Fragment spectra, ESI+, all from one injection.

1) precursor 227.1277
[227.1278,8] C12H19O4+ precursor
[193.1228,7]
[191.1069,17] C12H15O2+
[169.0860,60] C9H13O3+
[163.1117,18] C11H15O+
[149.0962,31] C10H13O+
[145.1014,9] C11H13+
[139.1121,7] C9H15O+
[135.0807,21] C9H11O+
[124.0840,10]
[123.0806,100]
[121.1014,37]
[113.0598,14] C6H9O2+
[111.0442,11] C6H7O2+
[109.0649,53] C7H9O+
[107.0856,13] C8H11+
[97.0648,8] C6H9O+
[81.0700,8] C6H9+
Result: Composition C12H19O4+; not identified further. Retention time: 3.1 min.

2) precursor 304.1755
[227.1277,15] C12H19O4+
[209.1175,14] C12H17O3+
[169.0861,100] C9H13O3+
[167.1068,17] C10H15O2+
[125.0964,23] C8H13O+
[123.0806,37]
[121.1014,17]
[115.0756,13] C6H11O2+
[113.0598,22] C6H9O2+
[111.0806,20] C7H11O+
[111.0442,16] C6H7O2+
[109.0650,60] C7H9O+
[107.0856,16] C8H11+
[101.0598,15] C5H9O2+
[99.0805,13] C6H11O+
[99.0441,29] C5H7O2+
[97.0649,30] C6H9O+
[95.0856,16] C7H11+
Result: C14H26NO6+; most likely C14H22O6 as [M+NH4]+. No structure assigned. Retention time: 3.1 min.

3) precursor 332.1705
[255.1227,21] C13H19O5+
[237.1122,22] C13H17O4+
[227.1277,17] C12H19O4+
[209.1174,23] C12H17O3+
[191.1070,22] C12H15O2+
[169.0860,100] C9H13O3+
[167.1068,42] C10H15O2+
[123.0806,31]
[121.1014,18]
[115.0755,21] C6H11O2+
[113.0598,23] C6H9O2+
[111.0806,25] C7H11O+
[111.0442,38] C6H7O2+
[109.0649,43] C7H9O+
[101.0598,49] C5H9O2+
[99.0441,45] C5H7O2+
[97.0648,38] C6H9O+
[74.0967,20]
Result: Composition C15H26NO7+; not identified further. Retention time: 3.1 min.

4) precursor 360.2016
[169.0861,45] C9H13O3+
[139.0757,34] C8H11O2+
[137.0964,44] C9H13O+
[127.0757,23] C7H11O2+
[125.0599,30] C7H9O2+
[123.0805,83]
[121.1014,28]
[115.0756,44] C6H11O2+
[113.0598,53] C6H9O2+
[111.0806,45] C7H11O+
[109.0650,59] C7H9O+
[107.0856,24] C8H11+
[101.0598,50] C5H9O2+
[99.0441,70] C5H7O2+
[97.0649,100] C6H9O+
[95.0855,38] C7H11+
[95.0492,23] C6H7O+
[74.0966,58]
Result: Composition C17H30NO7+; not identified further. Retention time: 3.1 min.

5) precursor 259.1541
[183.1019,36] C10H15O3+
[165.0911,46] C10H13O2+
[137.0964,43] C9H13O+
[131.0706,95] C6H11O3+
[127.0755,42] C7H11O2+
[125.0963,42] C8H13O+
[123.1170,34] C9H15+
[123.0806,49]
[121.1013,33]
[113.0598,50] C6H9O2+
[111.0805,71] C7H11O+
[109.1012,32] C8H13+
[109.0650,32] C7H9O+
[107.0856,47] C8H11+
[97.0648,51] C6H9O+
[95.0856,32] C7H11+
[83.0857,30] C6H11+
[59.0496,100] C3H7O+
Result: Composition C13H23O5+; not identified further. Retention time: 3.1 min.

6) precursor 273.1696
[239.1279,9] C13H19O4+
[179.1068,9] C11H15O2+
[157.0859,8] C8H13O3+
[139.0757,7] C8H11O2+
[137.0965,15] C9H13O+
[123.0806,42]
[121.1013,8]
[115.0755,10] C6H11O2+
[113.0598,8] C6H9O2+
[111.0805,9] C7H11O+
[109.1013,19] C8H13+
[101.0598,36] C5H9O2+
[99.0441,72] C5H7O2+
[98.0682,6]
[97.0648,100] C6H9O+
[95.0855,55] C7H11+
[67.0545,12] C5H7+
[59.0496,14] C3H7O+
Result: Composition C14H25O5+; not identified further. Retention time: 3.1 min.

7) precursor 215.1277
[199.1333,17]
[181.1225,88]
[179.1069,21] C11H15O2+
[163.1118,27]
[151.1119,17] C10H15O+
[135.1171,15] C10H15+
[123.0806,81]
[121.1014,37]
[111.0806,27] C7H11O+
[109.1013,15] C8H13+
[99.0441,60] C5H7O2+
[97.0649,100] C6H9O+
[95.0855,23] C7H11+
[69.0702,16] C5H9+
[69.0338,17] C4H5O+
[59.0496,12] C3H7O+
[57.0340,12] C3H5O+
[55.0548,11] C4H7+
Result: Composition C11H19O4+; not identified further. Retention time: 3.1 min.

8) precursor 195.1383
[195.1384,31] C12H19O2+ precursor
[177.1277,31] C12H17O+
[159.1169,19] C12H15+
[153.1275,58] C10H17O+
[149.1326,59] C11H17+
[139.0757,24] C8H11O2+
[137.0964,100] C9H13O+
[135.1171,58] C10H15+
[125.1327,38] C9H17+
[123.0806,40]
[121.1014,38]
[119.0857,29] C9H11+
[111.0805,67] C7H11O+
[109.1013,28] C8H13+
[107.0856,33] C8H11+
[95.0855,33] C7H11+
[83.0857,31] C6H11+
[69.0702,56] C5H9+
Result: Composition C12H19O2+; not identified further. Retention time: 3.2 min.

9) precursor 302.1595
[183.1020,41] C10H15O3+
[169.0860,48] C9H13O3+
[165.0912,49] C10H13O2+
[157.0860,24] C8H13O3+
[139.0757,27] C8H11O2+
[137.0964,82] C9H13O+
[125.0600,20] C7H9O2+
[123.0806,52]
[121.1014,20]
[113.0598,26] C6H9O2+
[111.0806,17] C7H11O+
[111.0442,26] C6H7O2+
[109.1013,41] C8H13+
[109.0649,32] C7H9O+
[101.0598,19] C5H9O2+
[99.0441,100] C5H7O2+
[97.0649,61] C6H9O+
[95.0856,23] C7H11+
Result: Composition C14H24NO6+; not identified further. Retention time: 3.2 min.

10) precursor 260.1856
[169.0860,34]
[167.1069,37] C10H15O2+
[165.0912,25] C10H13O2+
[127.0756,82] C7H11O2+
[123.1170,52] C9H15+
[123.0806,53]
[121.1014,47]
[113.0599,81] C6H9O2+
[109.1013,24] C8H13+
[109.0650,49] C7H9O+
[101.0598,41] C5H9O2+
[99.0805,100] C6H11O+
[99.0441,25] C5H7O2+
[97.0649,59] C6H9O+
[95.0855,30] C7H11+
[83.0856,36] C6H11+
[81.0701,24] C6H9+
[57.0340,23] C3H5O+
Result: C13H26NO4+; most likely C13H22O4 as [M+NH4]+. No structure assigned. Retention time: 3.2 min.

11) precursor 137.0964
[137.0965,100] C9H13O+ precursor
[128.9509,6]
[122.0728,10] C8H10O+•
[121.1014,12]
[111.0806,6] C7H11O+
[109.1014,38] C8H13+
[109.0650,8] C7H9O+
[97.0649,19] C6H9O+
[96.0889,6]
[96.0443,7]
[95.0856,94] C7H11+
[95.0604,17]
[95.0492,6] C6H7O+
[93.0700,13] C7H9+
[91.0542,6] C7H7+
[81.0700,18] C6H9+
[79.0544,6] C6H7+
[67.0546,19] C5H7+
Result: Composition C9H13O+; not identified further. Retention time: 3.2 min.

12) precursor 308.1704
[249.1098,14]
[221.1149,13]
[131.0705,11] C6H11O3+
[125.0599,6] C7H9O2+
[123.0807,14]
[123.0417,9]
[121.1014,6]
[113.0598,8] C6H9O2+
[109.0649,6] C7H9O+
[101.0598,30] C5H9O2+
[99.0805,7] C6H11O+
[99.0442,11] C5H7O2+
[98.0683,6]
[97.0649,100] C6H9O+
[95.0856,7] C7H11+
[71.0495,7] C4H7O+
[59.0496,10] C3H7O+
[55.0548,8] C4H7+
Result: C13H26NO7+; most likely C13H22O7 as [M+NH4]+. No structure assigned. Retention time: 3.2 min.

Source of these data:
Organism or sample type: Mus musculus
Acquired on: Q Exactive
Run details: material: feces; treatment: mono-colonized with Lactobacillus reuteri
Dataset: Mono-Colonized GF Reporter Mice
